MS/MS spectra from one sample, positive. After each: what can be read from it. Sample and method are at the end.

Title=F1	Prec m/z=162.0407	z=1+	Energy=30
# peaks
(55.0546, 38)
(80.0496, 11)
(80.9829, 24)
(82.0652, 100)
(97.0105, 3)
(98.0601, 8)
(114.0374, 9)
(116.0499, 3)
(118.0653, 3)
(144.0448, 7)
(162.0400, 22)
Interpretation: Composition C6H12NS2+; not identified further. RT = 1.4 min

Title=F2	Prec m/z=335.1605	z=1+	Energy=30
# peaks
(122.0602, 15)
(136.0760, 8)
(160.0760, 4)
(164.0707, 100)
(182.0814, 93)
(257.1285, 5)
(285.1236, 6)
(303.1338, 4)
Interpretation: Composition C17H23N2O5+; not identified further. RT = 1.4 min.
Ranked candidates for C17H22N2O5 [M+H]+: CC(=O)c1c(C)[nH]c(C(=O)N2CC3COCCC3(C(=O)O)C2)c1C (34%); something else (66%)

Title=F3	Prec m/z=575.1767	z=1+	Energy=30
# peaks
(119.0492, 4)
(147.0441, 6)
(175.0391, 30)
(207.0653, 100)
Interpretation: Composition C28H31O13+; not identified further. RT = 1.4 min

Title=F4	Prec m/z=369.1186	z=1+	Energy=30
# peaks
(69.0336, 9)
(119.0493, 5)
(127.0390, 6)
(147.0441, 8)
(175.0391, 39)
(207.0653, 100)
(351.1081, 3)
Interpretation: Composition C17H21O9+; not identified further. Likely class: Cinnamic acids and derivatives. RT = 1.4 min

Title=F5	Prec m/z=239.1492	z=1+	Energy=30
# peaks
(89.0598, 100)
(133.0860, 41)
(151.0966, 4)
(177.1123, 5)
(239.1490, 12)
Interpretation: Composition C10H23O6+; not identified further. Likely class: Organooxygen compounds. RT = 1.4 min

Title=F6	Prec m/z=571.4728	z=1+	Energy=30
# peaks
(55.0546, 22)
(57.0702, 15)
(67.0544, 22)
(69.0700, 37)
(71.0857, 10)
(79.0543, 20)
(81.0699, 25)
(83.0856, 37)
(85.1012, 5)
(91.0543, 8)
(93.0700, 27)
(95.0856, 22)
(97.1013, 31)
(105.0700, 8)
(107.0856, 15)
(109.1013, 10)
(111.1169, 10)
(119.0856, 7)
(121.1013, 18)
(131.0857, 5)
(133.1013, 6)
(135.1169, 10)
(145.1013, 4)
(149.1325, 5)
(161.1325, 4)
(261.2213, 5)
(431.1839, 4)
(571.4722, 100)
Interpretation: Composition C37H63O4+; not identified further. Likely class: Glycerolipids. RT = 1.4 min

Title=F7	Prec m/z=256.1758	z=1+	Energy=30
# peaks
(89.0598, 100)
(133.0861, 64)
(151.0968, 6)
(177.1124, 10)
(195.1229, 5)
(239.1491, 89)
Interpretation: [M+NH4]+ of C10H22O6: pentaethylene glycol, OCCOCCOCCOCCOCCO. Likely class: Organooxygen compounds. RT = 1.4 min.
Ranked candidates for C10H22O6 [M+NH4]+: pentaethylene glycol, OCCOCCOCCOCCOCCO (91%); something else (9%)

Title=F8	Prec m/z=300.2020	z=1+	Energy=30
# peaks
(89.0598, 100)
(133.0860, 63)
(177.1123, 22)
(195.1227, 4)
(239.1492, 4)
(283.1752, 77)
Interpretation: [M+NH4]+ of C12H26O7: Hexaethylene glycol, OCCOCCOCCOCCOCCOCCO. Likely class: Organooxygen compounds. RT = 1.4 min.
Ranked candidates for C12H26O7 [M+NH4]+: Hexaethylene glycol, OCCOCCOCCOCCOCCOCCO (95%); something else (5%)

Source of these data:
Organism or sample type: Arabidopsis thaliana
Acquired on: Thermo Q Exactive HF hybrid Orbitrap
Material: plant tissue
Method: HILIC amide, positive mode
Title: Arabidopsis Nit1 knockout metabolomics
Repository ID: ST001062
